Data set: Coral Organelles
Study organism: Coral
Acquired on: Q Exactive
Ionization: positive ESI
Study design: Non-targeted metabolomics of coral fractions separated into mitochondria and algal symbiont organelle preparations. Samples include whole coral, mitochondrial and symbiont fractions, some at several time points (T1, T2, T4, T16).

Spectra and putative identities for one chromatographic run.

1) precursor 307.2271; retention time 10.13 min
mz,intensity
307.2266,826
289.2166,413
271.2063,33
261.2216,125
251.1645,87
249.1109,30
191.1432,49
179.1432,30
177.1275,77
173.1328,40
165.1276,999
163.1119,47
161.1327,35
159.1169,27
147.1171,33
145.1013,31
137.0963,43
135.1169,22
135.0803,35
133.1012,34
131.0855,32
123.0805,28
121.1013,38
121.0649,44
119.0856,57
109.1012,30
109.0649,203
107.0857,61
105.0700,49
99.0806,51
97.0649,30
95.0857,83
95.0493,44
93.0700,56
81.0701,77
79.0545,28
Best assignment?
Composition C19H31O3+; not identified further.
Peak formulas, by exact mass: 81.0701 C6H9+; 93.0700 C7H9+; 95.0493 C6H7O+; 95.0857 C7H11+; 99.0806 C6H11O+; 105.0700 C8H9+; 107.0857 C8H11+; 109.0649 C7H9O+; 119.0856 C9H11+; 121.0649 C8H9O+; 137.0963 C9H13O+; 163.1119 C11H15O+; 165.1276 C11H17O+; 173.1328 C13H17+; 177.1275 C12H17O+; 191.1432 C13H19O+; 251.1645 C15H23O3+ loss of C4H8; 261.2216 C18H29O+ loss of CH2O2; 289.2166 C19H29O2+ loss of H2O; 307.2266 C19H31O3+ precursor

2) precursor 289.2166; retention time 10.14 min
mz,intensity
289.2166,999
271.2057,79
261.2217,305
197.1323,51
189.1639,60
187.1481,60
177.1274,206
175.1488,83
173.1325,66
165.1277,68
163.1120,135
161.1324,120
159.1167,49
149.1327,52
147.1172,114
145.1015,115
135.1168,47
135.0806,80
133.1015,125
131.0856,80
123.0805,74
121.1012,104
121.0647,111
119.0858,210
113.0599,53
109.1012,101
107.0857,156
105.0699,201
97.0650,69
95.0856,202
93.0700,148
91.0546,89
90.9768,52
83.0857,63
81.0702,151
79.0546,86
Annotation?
Composition C19H29O2+; not identified further. Co-elutes with 1, which gives this ion as a fragment: possibly formed in the source.
Peak formulas, by exact mass: 79.0546 C6H7+; 81.0702 C6H9+; 83.0857 C6H11+; 91.0546 C7H7+; 93.0700 C7H9+; 95.0856 C7H11+; 97.0650 C6H9O+; 105.0699 C8H9+; 107.0857 C8H11+; 109.1012 C8H13+; 113.0599 C6H9O2+; 119.0858 C9H11+; 121.0647 C8H9O+; 121.1012 C9H13+; 123.0805 C8H11O+; 131.0856 C10H11+; 133.1015 C10H13+; 135.0806 C9H11O+; 135.1168 C10H15+; 145.1015 C11H13+; 147.1172 C11H15+; 149.1327 C11H17+; 159.1167 C12H15+; 161.1324 C12H17+; 163.1120 C11H15O+; 165.1277 C11H17O+; 173.1325 C13H17+; 175.1488 C13H19+; 177.1274 C12H17O+; 187.1481 C14H19+; 189.1639 C14H21+; 261.2217 C18H29O+ loss of CO; 271.2057 C19H27O+ loss of H2O; 289.2166 C19H29O2+ precursor

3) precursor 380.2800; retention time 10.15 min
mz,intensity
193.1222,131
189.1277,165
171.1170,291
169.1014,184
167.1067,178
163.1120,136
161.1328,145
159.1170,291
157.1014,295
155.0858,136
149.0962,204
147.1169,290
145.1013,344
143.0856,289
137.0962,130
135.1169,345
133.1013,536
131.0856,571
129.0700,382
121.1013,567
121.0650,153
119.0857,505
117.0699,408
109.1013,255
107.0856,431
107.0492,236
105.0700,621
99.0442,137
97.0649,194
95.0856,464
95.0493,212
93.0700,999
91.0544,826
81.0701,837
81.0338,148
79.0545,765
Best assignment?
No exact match. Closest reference: 7-hydroxy-1,4a-dimethyl-9-oxo-7-propan-2-yl-2,3,4,4b,5,6,10,10a-octahydrophenanthrene-1-carboxylic acid, CC(C)C1(O)C=C2C(=O)CC3C(C)(C(=O)O)CCCC3(C)C2CC1 ([M+NH4]+ 352.2482), shifted by +28.0313 (+C2H4). So [M+NH4]+ of C22H34O4. Treat the relationship as a lead only.
Peak formulas, by exact mass: 79.0545 C6H7+; 81.0701 C6H9+; 91.0544 C7H7+; 93.0700 C7H9+; 95.0493 C6H7O+; 95.0856 C7H11+; 97.0649 C6H9O+; 105.0700 C8H9+; 107.0856 C8H11+; 109.1013 C8H13+; 117.0699 C9H9+; 119.0857 C9H11+; 121.0650 C8H9O+; 121.1013 C9H13+; 129.0700 C10H9+; 131.0856 C10H11+; 133.1013 C10H13+; 135.1169 C10H15+; 137.0962 C9H13O+; 143.0856 C11H11+; 145.1013 C11H13+; 147.1169 C11H15+; 149.0962 C10H13O+; 155.0858 C12H11+; 157.1014 C12H13+; 159.1170 C12H15+; 161.1328 C12H17+; 163.1120 C11H15O+; 169.1014 C13H13+; 171.1170 C13H15+

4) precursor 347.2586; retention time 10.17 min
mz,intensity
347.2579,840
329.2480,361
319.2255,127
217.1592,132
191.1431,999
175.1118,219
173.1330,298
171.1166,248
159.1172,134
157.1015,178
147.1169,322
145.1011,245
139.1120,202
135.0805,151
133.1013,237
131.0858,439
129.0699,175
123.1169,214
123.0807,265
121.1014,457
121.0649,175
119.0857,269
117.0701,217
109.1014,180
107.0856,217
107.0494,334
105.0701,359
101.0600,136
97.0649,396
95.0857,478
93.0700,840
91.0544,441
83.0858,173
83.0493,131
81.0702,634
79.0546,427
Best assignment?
Composition C22H35O3+; not identified further.
Peak formulas, by exact mass: 79.0546 C6H7+; 81.0702 C6H9+; 83.0493 C5H7O+; 83.0858 C6H11+; 91.0544 C7H7+; 93.0700 C7H9+; 95.0857 C7H11+; 97.0649 C6H9O+; 101.0600 C5H9O2+; 105.0701 C8H9+; 107.0494 C7H7O+; 107.0856 C8H11+; 109.1014 C8H13+; 117.0701 C9H9+; 119.0857 C9H11+; 121.0649 C8H9O+; 121.1014 C9H13+; 123.0807 C8H11O+; 123.1169 C9H15+; 129.0699 C10H9+; 131.0858 C10H11+; 133.1013 C10H13+; 135.0805 C9H11O+; 139.1120 C9H15O+; 145.1011 C11H13+; 147.1169 C11H15+; 157.1015 C12H13+; 159.1172 C12H15+; 171.1166 C13H15+; 173.1330 C13H17+; 175.1118 C12H15O+; 191.1431 C13H19O+; 217.1592 C15H21O+; 329.2480 C22H33O2+ loss of H2O; 347.2579 C22H35O3+ precursor

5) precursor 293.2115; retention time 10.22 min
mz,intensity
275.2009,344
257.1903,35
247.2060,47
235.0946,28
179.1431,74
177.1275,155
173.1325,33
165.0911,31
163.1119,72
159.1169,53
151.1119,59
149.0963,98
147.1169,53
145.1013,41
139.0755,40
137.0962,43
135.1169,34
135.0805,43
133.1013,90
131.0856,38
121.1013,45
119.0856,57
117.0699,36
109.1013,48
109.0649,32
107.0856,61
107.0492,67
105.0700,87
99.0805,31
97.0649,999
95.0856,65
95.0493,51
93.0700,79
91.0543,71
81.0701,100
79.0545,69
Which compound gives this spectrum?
Composition C18H29O3+; not identified further.
Peak formulas, by exact mass: 79.0545 C6H7+; 81.0701 C6H9+; 91.0543 C7H7+; 93.0700 C7H9+; 95.0493 C6H7O+; 95.0856 C7H11+; 97.0649 C6H9O+; 105.0700 C8H9+; 107.0492 C7H7O+; 107.0856 C8H11+; 109.1013 C8H13+; 119.0856 C9H11+; 121.1013 C9H13+; 133.1013 C10H13+; 135.0805 C9H11O+; 137.0962 C9H13O+; 145.1013 C11H13+; 147.1169 C11H15+; 149.0963 C10H13O+; 151.1119 C10H15O+; 159.1169 C12H15+; 163.1119 C11H15O+; 177.1275 C12H17O+; 179.1431 C12H19O+; 247.2060 C17H27O+ loss of CH2O2; 275.2009 C18H27O2+ loss of H2O

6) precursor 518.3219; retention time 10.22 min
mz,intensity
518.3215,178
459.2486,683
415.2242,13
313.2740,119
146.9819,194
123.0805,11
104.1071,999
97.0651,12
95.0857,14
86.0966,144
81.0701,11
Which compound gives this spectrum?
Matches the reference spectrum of LPC 16:0: C24H50NO7P, ion [M+Na]+.
Peak formulas, by exact mass: 81.0701 C6H9+; 86.0966 C5H12N+; 95.0857 C7H11+; 104.1071 C5H14NO+; 146.9819 C2H5NaO4P+; 313.2740 C19H37O3+; 459.2486 C21H41NaO7P+ loss of C3H9N; 518.3215 C24H50NNaO7P+ precursor

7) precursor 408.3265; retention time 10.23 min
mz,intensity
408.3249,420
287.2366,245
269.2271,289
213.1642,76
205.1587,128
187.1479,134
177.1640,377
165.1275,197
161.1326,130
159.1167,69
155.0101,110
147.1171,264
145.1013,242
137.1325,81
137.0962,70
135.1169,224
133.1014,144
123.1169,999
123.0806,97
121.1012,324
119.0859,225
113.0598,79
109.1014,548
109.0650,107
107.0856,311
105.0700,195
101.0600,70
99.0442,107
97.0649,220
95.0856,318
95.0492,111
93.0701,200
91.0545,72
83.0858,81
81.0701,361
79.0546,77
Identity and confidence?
Composition C28H42NO+; not identified further.
Peak formulas, by exact mass: 79.0546 C6H7+; 81.0701 C6H9+; 83.0858 C6H11+; 91.0545 C7H7+; 93.0701 C7H9+; 95.0492 C6H7O+; 95.0856 C7H11+; 97.0649 C6H9O+; 105.0700 C8H9+; 107.0856 C8H11+; 109.0650 C7H9O+; 109.1014 C8H13+; 119.0859 C9H11+; 121.1012 C9H13+; 123.0806 C8H11O+; 123.1169 C9H15+; 133.1014 C10H13+; 135.1169 C10H15+; 137.0962 C9H13O+; 137.1325 C10H17+; 145.1013 C11H13+; 147.1171 C11H15+; 159.1167 C12H15+; 161.1326 C12H17+; 165.1275 C11H17O+; 177.1640 C13H21+; 187.1479 C14H19+; 205.1587 C14H21O+; 213.1642 C16H21+; 269.2271 C20H29+; 287.2366 C20H31O+; 408.3249 C28H42NO+ precursor

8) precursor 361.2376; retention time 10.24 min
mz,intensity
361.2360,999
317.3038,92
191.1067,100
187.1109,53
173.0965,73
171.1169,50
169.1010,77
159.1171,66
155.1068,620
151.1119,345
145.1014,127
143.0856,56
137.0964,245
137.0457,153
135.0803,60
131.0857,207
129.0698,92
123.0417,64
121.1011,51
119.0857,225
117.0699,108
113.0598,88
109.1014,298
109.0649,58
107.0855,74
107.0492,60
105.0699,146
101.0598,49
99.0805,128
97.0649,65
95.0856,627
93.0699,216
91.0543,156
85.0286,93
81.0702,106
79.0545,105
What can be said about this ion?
Composition C22H33O4+; not identified further.
Peak formulas, by exact mass: 79.0545 C6H7+; 81.0702 C6H9+; 85.0286 C4H5O2+; 91.0543 C7H7+; 93.0699 C7H9+; 95.0856 C7H11+; 97.0649 C6H9O+; 99.0805 C6H11O+; 101.0598 C5H9O2+; 105.0699 C8H9+; 107.0492 C7H7O+; 107.0855 C8H11+; 109.0649 C7H9O+; 109.1014 C8H13+; 113.0598 C6H9O2+; 117.0699 C9H9+; 119.0857 C9H11+; 121.1011 C9H13+; 129.0698 C10H9+; 131.0857 C10H11+; 135.0803 C9H11O+; 137.0964 C9H13O+; 143.0856 C11H11+; 145.1014 C11H13+; 151.1119 C10H15O+; 155.1068 C9H15O2+; 159.1171 C12H15+; 169.1010 C13H13+; 171.1169 C13H15+; 173.0965 C12H13O+; 191.1067 C12H15O2+; 361.2360 C22H33O4+ precursor

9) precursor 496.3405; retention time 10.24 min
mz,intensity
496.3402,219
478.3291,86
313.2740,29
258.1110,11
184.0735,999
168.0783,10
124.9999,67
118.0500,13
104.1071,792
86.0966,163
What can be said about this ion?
lysophosphatidylcholine; LPC 16:0; C24H50NO7P; [M+H]+.
Peak formulas, by exact mass: 86.0966 C5H12N+; 104.1071 C5H14NO+; 124.9999 C2H6O4P+; 184.0735 C5H15NO4P+; 478.3291 C24H49NO6P+ loss of H2O; 496.3402 C24H51NO7P+ precursor

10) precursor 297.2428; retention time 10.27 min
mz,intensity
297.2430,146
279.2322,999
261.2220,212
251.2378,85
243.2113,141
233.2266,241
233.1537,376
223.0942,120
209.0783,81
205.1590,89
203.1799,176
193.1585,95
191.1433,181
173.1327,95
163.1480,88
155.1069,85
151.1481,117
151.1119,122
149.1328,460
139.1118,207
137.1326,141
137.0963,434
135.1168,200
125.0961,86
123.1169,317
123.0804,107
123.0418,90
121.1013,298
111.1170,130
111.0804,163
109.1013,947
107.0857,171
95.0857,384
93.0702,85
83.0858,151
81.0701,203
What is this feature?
Composition C18H33O3+; not identified further.
Peak formulas, by exact mass: 81.0701 C6H9+; 83.0858 C6H11+; 93.0702 C7H9+; 95.0857 C7H11+; 107.0857 C8H11+; 109.1013 C8H13+; 111.0804 C7H11O+; 111.1170 C8H15+; 121.1013 C9H13+; 123.0804 C8H11O+; 123.1169 C9H15+; 125.0961 C8H13O+; 135.1168 C10H15+; 137.0963 C9H13O+; 137.1326 C10H17+; 139.1118 C9H15O+; 149.1328 C11H17+; 151.1119 C10H15O+; 151.1481 C11H19+; 155.1069 C9H15O2+; 163.1480 C12H19+; 193.1585 C13H21O+; 203.1799 C15H23+ loss of C3H10O3; 233.2266 C17H29+ loss of CH2O2 + H2O; 243.2113 C18H27+ loss of 3 H2O; 251.2378 C17H31O+ loss of CH2O2; 261.2220 C18H29O+ loss of 2 H2O; 279.2322 C18H31O2+ loss of H2O; 297.2430 C18H33O3+ precursor

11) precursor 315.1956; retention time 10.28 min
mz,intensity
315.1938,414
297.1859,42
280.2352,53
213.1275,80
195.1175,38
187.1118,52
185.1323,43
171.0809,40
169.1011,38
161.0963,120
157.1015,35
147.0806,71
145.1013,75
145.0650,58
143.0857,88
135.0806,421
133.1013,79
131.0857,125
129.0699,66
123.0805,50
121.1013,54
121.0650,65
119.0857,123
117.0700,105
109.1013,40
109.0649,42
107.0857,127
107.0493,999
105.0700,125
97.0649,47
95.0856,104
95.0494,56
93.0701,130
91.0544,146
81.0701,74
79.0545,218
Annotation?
Composition C20H27O3+; not identified further.
Peak formulas, by exact mass: 79.0545 C6H7+; 81.0701 C6H9+; 91.0544 C7H7+; 93.0701 C7H9+; 95.0494 C6H7O+; 95.0856 C7H11+; 97.0649 C6H9O+; 105.0700 C8H9+; 107.0493 C7H7O+; 107.0857 C8H11+; 109.0649 C7H9O+; 117.0700 C9H9+; 119.0857 C9H11+; 121.0650 C8H9O+; 121.1013 C9H13+; 123.0805 C8H11O+; 129.0699 C10H9+; 131.0857 C10H11+; 133.1013 C10H13+; 135.0806 C9H11O+; 143.0857 C11H11+; 145.0650 C10H9O+; 145.1013 C11H13+; 147.0806 C10H11O+; 161.0963 C11H13O+; 171.0809 C12H11O+; 185.1323 C14H17+; 187.1118 C13H15O+; 213.1275 C15H17O+; 297.1859 C20H25O2+ loss of H2O; 315.1938 C20H27O3+ precursor

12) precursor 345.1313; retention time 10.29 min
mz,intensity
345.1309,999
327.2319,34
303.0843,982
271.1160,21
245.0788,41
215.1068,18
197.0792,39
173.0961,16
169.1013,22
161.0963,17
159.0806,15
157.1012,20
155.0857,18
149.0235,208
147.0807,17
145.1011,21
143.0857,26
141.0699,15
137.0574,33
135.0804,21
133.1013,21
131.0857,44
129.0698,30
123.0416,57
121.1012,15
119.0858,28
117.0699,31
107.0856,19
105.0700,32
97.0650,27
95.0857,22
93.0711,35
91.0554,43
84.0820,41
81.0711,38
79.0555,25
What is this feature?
C17H22NaO6+; most likely C17H22O6 as [M+Na]+. No structure assigned.
Peak formulas, by exact mass: 123.0416 C5H8NaO2+; 131.0857 C10H11+; 149.0235 C8H5O3+; 245.0788 C12H14NaO4+; 303.0843 C14H16NaO6+ loss of C3H6; 345.1309 C17H22NaO6+ precursor

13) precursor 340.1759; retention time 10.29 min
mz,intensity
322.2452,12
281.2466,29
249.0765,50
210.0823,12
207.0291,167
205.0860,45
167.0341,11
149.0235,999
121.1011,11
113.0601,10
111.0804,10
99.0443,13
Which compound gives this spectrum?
C17H26NO6+; most likely C17H22O6 as [M+NH4]+. No structure assigned. Likely class: Benzene and substituted derivatives.
Peak formulas, by exact mass: 149.0235 C8H5O3+; 205.0860 C12H13O3+

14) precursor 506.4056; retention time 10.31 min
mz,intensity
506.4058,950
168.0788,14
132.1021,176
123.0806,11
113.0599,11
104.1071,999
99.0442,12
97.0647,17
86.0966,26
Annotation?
The ion is best explained as C27H56NO7+.

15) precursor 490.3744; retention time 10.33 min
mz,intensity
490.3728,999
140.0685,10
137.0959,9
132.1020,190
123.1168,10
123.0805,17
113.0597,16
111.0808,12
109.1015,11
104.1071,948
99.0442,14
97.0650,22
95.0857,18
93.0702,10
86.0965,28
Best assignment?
Composition C26H52NO7+; not identified further.
Peak formulas, by exact mass: 104.1071 C5H14NO+; 132.1020 C6H14NO2+; 490.3728 C26H52NO7+ precursor

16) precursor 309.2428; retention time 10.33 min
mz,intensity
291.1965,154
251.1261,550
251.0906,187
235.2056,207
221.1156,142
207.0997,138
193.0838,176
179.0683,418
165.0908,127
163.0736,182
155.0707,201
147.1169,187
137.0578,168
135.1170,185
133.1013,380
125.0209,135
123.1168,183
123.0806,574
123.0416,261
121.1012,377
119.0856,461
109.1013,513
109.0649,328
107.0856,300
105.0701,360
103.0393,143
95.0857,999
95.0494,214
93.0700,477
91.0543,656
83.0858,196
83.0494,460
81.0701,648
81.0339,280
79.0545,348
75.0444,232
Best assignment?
Composition C19H33O3+; not identified further.
Peak formulas, by exact mass: 75.0444 C3H7O2+; 79.0545 C6H7+; 81.0339 C5H5O+; 81.0701 C6H9+; 83.0494 C5H7O+; 83.0858 C6H11+; 91.0543 C7H7+; 93.0700 C7H9+; 95.0494 C6H7O+; 95.0857 C7H11+; 103.0393 C4H7O3+; 105.0701 C8H9+; 107.0856 C8H11+; 109.0649 C7H9O+; 109.1013 C8H13+; 119.0856 C9H11+; 121.1012 C9H13+; 123.0806 C8H11O+; 123.1168 C9H15+; 133.1013 C10H13+; 135.1170 C10H15+; 147.1169 C11H15+; 155.0707 C8H11O3+; 165.0908 C10H13O2+; 235.2056 C16H27O+ loss of C3H6O2

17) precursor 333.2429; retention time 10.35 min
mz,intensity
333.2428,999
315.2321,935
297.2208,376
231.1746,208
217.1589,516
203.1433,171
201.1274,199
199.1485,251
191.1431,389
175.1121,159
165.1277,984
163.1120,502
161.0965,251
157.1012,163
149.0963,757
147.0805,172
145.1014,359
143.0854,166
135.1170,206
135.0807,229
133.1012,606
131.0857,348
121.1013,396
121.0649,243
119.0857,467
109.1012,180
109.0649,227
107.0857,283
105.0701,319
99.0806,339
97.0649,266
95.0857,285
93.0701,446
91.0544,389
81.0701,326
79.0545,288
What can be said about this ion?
Composition C21H33O3+; not identified further.
Peak formulas, by exact mass: 79.0545 C6H7+; 81.0701 C6H9+; 91.0544 C7H7+; 93.0701 C7H9+; 95.0857 C7H11+; 97.0649 C6H9O+; 99.0806 C6H11O+; 105.0701 C8H9+; 107.0857 C8H11+; 109.0649 C7H9O+; 109.1012 C8H13+; 119.0857 C9H11+; 121.0649 C8H9O+; 121.1013 C9H13+; 131.0857 C10H11+; 133.1012 C10H13+; 135.0807 C9H11O+; 135.1170 C10H15+; 143.0854 C11H11+; 145.1014 C11H13+; 147.0805 C10H11O+; 149.0963 C10H13O+; 157.1012 C12H13+; 161.0965 C11H13O+; 163.1120 C11H15O+; 165.1277 C11H17O+; 175.1121 C12H15O+; 191.1431 C13H19O+; 199.1485 C15H19+; 201.1274 C14H17O+; 203.1433 C14H19O+; 217.1589 C15H21O+; 231.1746 C16H23O+; 297.2208 C21H29O+ loss of 2 H2O; 315.2321 C21H31O2+ loss of H2O; 333.2428 C21H33O3+ precursor

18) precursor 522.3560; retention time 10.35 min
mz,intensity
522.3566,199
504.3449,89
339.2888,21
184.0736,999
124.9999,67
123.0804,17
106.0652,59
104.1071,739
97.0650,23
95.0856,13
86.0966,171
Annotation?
[M+H]+ of LPC 18:1, C26H52NO7P (rule-based lipid annotation). Double-bond position and branching are not determined.
Peak formulas, by exact mass: 86.0966 C5H12N+; 104.1071 C5H14NO+; 106.0652 C7H8N+; 124.9999 C2H6O4P+; 184.0736 C5H15NO4P+; 504.3449 C26H51NO6P+ loss of H2O; 522.3566 C26H53NO7P+ precursor
